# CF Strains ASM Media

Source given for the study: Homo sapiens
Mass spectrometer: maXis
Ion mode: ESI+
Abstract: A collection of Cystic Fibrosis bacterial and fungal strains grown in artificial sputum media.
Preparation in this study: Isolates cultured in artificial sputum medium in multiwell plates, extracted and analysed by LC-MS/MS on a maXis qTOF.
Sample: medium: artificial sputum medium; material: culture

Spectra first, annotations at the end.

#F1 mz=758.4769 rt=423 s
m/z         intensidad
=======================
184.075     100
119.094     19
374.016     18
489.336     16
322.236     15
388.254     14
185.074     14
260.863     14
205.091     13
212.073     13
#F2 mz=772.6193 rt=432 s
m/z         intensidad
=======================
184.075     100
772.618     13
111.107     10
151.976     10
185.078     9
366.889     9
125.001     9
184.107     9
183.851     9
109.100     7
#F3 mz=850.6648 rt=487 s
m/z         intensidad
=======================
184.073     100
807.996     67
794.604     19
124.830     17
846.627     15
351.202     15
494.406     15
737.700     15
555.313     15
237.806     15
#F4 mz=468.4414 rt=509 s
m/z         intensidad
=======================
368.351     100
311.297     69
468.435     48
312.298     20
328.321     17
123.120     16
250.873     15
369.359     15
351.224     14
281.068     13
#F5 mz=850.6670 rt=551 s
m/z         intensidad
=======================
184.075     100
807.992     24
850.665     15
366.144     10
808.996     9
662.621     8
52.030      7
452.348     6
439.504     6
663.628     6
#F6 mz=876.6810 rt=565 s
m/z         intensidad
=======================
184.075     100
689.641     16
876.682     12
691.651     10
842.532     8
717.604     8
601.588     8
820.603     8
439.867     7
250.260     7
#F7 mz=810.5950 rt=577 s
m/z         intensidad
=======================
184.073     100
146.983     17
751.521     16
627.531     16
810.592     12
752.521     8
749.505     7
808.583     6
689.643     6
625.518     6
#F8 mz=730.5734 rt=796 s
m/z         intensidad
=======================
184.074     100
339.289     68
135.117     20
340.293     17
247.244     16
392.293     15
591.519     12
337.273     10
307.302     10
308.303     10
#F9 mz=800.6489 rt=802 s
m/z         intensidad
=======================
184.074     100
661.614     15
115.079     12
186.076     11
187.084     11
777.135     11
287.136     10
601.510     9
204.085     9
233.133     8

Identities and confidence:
F1 (758.4769): Formula only (level 4): ion C43H69NO8P+; adduct uncertain.
Fragment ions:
m/z 184.075 C12H10NO+
F2 (772.6193): ether phosphatidylcholine; PC O-36:2; C44H86NO7P; [M+H]+. Sum composition; the individual chains are not resolved.
Fragment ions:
m/z 109.100 C8H13+
m/z 125.001 C2H6O4P+
m/z 151.976 C2H3NO5P+
m/z 184.075 C12H10NO+
m/z 772.618 C44H87NO7P+ (precursor)
F3 (850.6648): [M+H]+ of PC O-42:5, C50H92NO7P (rule-based lipid annotation).
Fragment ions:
m/z 184.073 C5H15NO4P+
m/z 794.604 C46H85NO7P+
F4 (468.4414): The ion is C29H58NO3+.
Fragment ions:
m/z 311.297 C20H39O2+
m/z 328.321 C20H42NO2+
m/z 368.351 C23H46NO2+
F5 (850.6670): Lipid: PC O-42:5 (C50H92NO7P, [M+H]+). Sum composition; the individual chains are not resolved.
Fragment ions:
m/z 366.144 C18H25NO5P+
m/z 663.628 C43H83O4+
m/z 850.665 C50H93NO7P+ (precursor)
F6 (876.6810): Level 3: PC O-44:6 | C52H94NO7P | [M+H]+. Only the total of carbons and double bonds is known.
F7 (810.5950): The ion is C44H86NNaO8P+.
Fragment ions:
m/z 146.983 C4H4O4P+
m/z 689.643 C43H86NaO4+
m/z 751.521 C41H77NaO8P+
m/z 752.521 C40H76NNaO8P+
m/z 810.592 C44H86NNaO8P+ (precursor)
F8 (730.5734): The ion is C41H81NO7P+. Class: Glycerophospholipids.
Fragment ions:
m/z 135.117 C10H15+
m/z 247.244 C18H31+
m/z 337.273 C21H37O3+
m/z 339.289 C21H39O3+
F9 (800.6489): Best ion formula, uncertain: C46H91NO7P+. This ion alone may not settle the call.
Fragment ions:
m/z 184.074 C5H15NO4P+
m/z 233.133 C18H17+
m/z 661.614 C43H81O4+
